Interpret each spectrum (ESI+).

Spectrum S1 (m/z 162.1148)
162.113 100 C7H16NO3+ (precursor)
103.039 65 C4H7O3+ (loss of C3H9N)
102.091 37 C5H12NO+ (loss of C2H4O2)
85.028 23 C4H5O2+ (loss of C3H11NO)
121.051 6
103.093 4
104.044 2
Interpretation: Ion formula C7H16NO3+; adduct and structure open. Class: Organonitrogen compounds. Estimated probability 1.00. RT 0.7 min.

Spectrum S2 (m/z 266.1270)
248.113 100 C10H18NO6+ (loss of H2O)
230.103 25 C10H16NO5+ (loss of 2 H2O)
249.116 12
116.071 9 C5H10NO2+
98.060 9 C5H8NO+
182.081 8 C9H12NO3+ (loss of CH8O4)
194.082 8 C10H12NO3+ (loss of H8O4)
266.124 7 C10H20NO7+ (precursor)
86.060 6 C4H8NO+
212.092 5 C10H14NO4+ (loss of 3 H2O)
Interpretation: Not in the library, but it fragments like a known compound (O=CC(NCC(O)CO)C(O)C(O)C(O)CO) offset by +12.0000 = +C. So [M+H]+ of C10H19NO7. The formula is firmer than the structure. RT 0.8 min.

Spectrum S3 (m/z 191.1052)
84.044 100 C4H6NO+
128.070 60 C6H10NO2+ (loss of CH5NO2)
174.076 45 C7H12NO4+ (loss of NH3)
130.050 23 C5H8NO3+ (loss of C2H7NO)
127.086 9 C6H11N2O+ (loss of CH2O2 + H2O)
156.063 8
175.080 8
174.088 7
85.049 6
102.054 5 C4H8NO2+ (loss of C3H7NO2)
Interpretation: C7H15N2O4+; most likely C7H14N2O4 as [M+H]+. No structure assigned. Class: Carboxylic acids and derivatives. Estimated probability 0.97. RT 0.8 min.
Candidates for C7H14N2O4 [M+H]+, with the chance of each: n5-(2-hydroxyethyl)-l-glutamine, NC(CCC(=O)NCCO)C(=O)O: 0.41; none of these: 0.59

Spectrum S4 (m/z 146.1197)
87.044 100 C4H7O2+ (loss of C3H9N)
146.119 55 C7H16NO2+ (precursor)
84.045 15 C4H6NO+ (loss of C3H10O)
101.017 12
98.059 10 C5H8NO+ (loss of C2H8O)
88.047 5
84.055 3
100.075 3
144.069 2
Interpretation: Ion formula C7H16NO2+; adduct and structure open. Estimated probability 0.92. RT 0.8 min.

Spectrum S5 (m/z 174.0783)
116.070 100 C5H10NO2+ (loss of C2H2O2)
112.076 90 C6H10NO+ (loss of CH2O3)
84.081 33 C5H10N+ (loss of C2H2O4)
127.087 30
110.060 25 C6H8NO+ (loss of CH2O2 + H2O)
98.061 23 C5H8NO+ (loss of C2H4O3)
114.055 22 C5H8NO2+ (loss of C2H4O2)
100.078 20
125.002 15
156.065 14 C7H10NO3+ (loss of H2O)
Interpretation: Ion formula C7H12NO4+; adduct and structure open. Estimated probability 0.94. Co-elutes with S3, which gives this ion as a fragment: possibly formed in the source. RT 0.9 min.

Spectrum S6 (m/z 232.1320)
86.060 100 C4H8NO+
186.076 35 C8H12NO4+ (loss of CH6N2)
152.071 29 C8H10NO2+ (loss of CH8N2O2)
84.045 25 C4H6NO+
198.076 21
215.103 16 C9H15N2O4+ (loss of NH3)
130.051 15 C5H8NO3+
172.060 13 C7H10NO4+ (loss of C2H8N2)
197.092 13 C9H13N2O3+ (loss of H2O + NH3)
103.088 11 C4H11N2O+
Interpretation: Best ion formula, uncertain: C9H18N3O4+. Another ion of the same compound would help confirm this. Estimated probability 0.68. RT 1.0 min.

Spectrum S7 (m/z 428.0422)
136.062 100
428.037 32 C10H16N5O10P2+ (precursor)
348.073 27 C10H15N5O7P+ (loss of HPO3)
137.066 16
118.083 11
202.085 6
381.169 6
136.089 6
381.154 5
383.154 5
Interpretation: Adenosine 5'-diphosphate, Nc1ncnc2c1ncn2C1OC(COP(=O)(O)OP(=O)(O)O)C(O)C1O or a close isomer (C10H15N5O10P2, [M+H]+). Class: Purine nucleotides. Estimated probability 0.93. RT 1.2 min.
Candidates for C10H15N5O10P2 [M+H]+, with the chance of each: Adenosine 5'-diphosphate, Nc1ncnc2c1ncn2C1OC(COP(=O)(O)OP(=O)(O)O)C(O)C1O: 0.43; Adenosine 3',5'-diphosphate, Nc1ncnc2c1ncn2C1OC(COP(=O)(O)O)C(OP(=O)(O)O)C1O: 0.08; COP(=O)(OC1OC(n2cnc3c(N)ncnc32)C(O)C1O)OP(=O)(O)O: 0.04; adenosine-2'-5'-diphosphate, Nc1ncnc2c1ncn2C1OC(COP(=O)(O)O)C(O)C1OP(=O)(O)O: 0.04; Nc1ncnc2c1ncn2C1OC(CO)C(OP(=O)(O)OP(=O)(O)O)C1O: 0.04; none of these: 0.37

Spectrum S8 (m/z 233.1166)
216.087 100 C9H14NO5+ (loss of NH3)
104.071 65 C4H10NO2+
84.045 63 C4H6NO+
87.044 50 C4H7O2+
198.076 50 C9H12NO4+ (loss of H2O + NH3)
170.080 47 C8H12NO3+ (loss of CH5NO2)
130.050 38 C5H8NO3+
86.060 34 C4H8NO+
152.072 17 C8H10NO2+ (loss of CH7NO3)
187.107 13 C8H15N2O3+ (loss of CH2O2)
Interpretation: Ion formula C9H17N2O5+; adduct and structure open. Class: Carboxylic acids and derivatives. Estimated probability 1.00. RT 1.5 min.

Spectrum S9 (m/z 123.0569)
123.055 100 C6H7N2O+ (precursor)
80.049 55 C5H6N+ (loss of HNCO)
96.044 13 C5H6NO+ (loss of HCN)
78.034 10 C5H4N+ (loss of CH3NO)
81.053 5
106.027 3 C6H4NO+ (loss of NH3)
105.044 3 C6H5N2+ (loss of H2O)
95.062 1
Interpretation: Nicotinamide, NC(=O)c1cccnc1; C6H6N2O, [M+H]+. No standard was run. Class: Pyridines and derivatives. Estimated probability 0.91. RT 1.5 min.
Candidates for C6H6N2O [M+H]+, with the chance of each: Nicotinamide, NC(=O)c1cccnc1: 0.91; none of these: 0.09

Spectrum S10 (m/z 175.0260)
111.008 100 C5H3O3+ (loss of CH2O2 + H2O)
129.020 48 C5H5O4+ (loss of CH2O2)
139.002 41
87.007 24 C3H3O3+ (loss of C3H4O3)
125.004 14
157.018 8
112.011 8
130.065 7
141.007 7
83.015 7
Interpretation: Ion formula C6H7O6+; adduct and structure open. Estimated probability 1.00. RT 1.6 min.
Candidates, with the chance of each: Citric acid, O=C(O)CC(O)(CC(=O)O)C(=O)O as [M+H-H2O]+: 0.32; Aconitic acid, O=C(O)C=C(CC(=O)O)C(=O)O as [M+H]+: 0.08; none of these: 0.60

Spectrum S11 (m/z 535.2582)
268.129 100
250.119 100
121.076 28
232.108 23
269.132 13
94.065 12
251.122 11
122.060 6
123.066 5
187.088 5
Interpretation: Unassigned. RT 1.8 min.

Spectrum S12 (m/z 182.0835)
136.076 100 C8H10NO+ (loss of CH2O2)
91.054 88 C7H7+ (loss of C2H5NO3)
123.044 70 C7H7O2+ (loss of C2H5NO)
119.049 56 C8H7O+ (loss of CH5NO2)
95.049 28 C6H7O+ (loss of C3H5NO2)
147.043 23 C9H7O2+ (loss of H2O + NH3)
107.050 20 C7H7O+ (loss of C2H5NO2)
137.079 14
165.056 13 C9H9O3+ (loss of NH3)
120.053 11
Interpretation: Ion formula C9H12NO3+; adduct and structure open. Class: Carboxylic acids and derivatives. Estimated probability 1.00. RT 2.3 min.
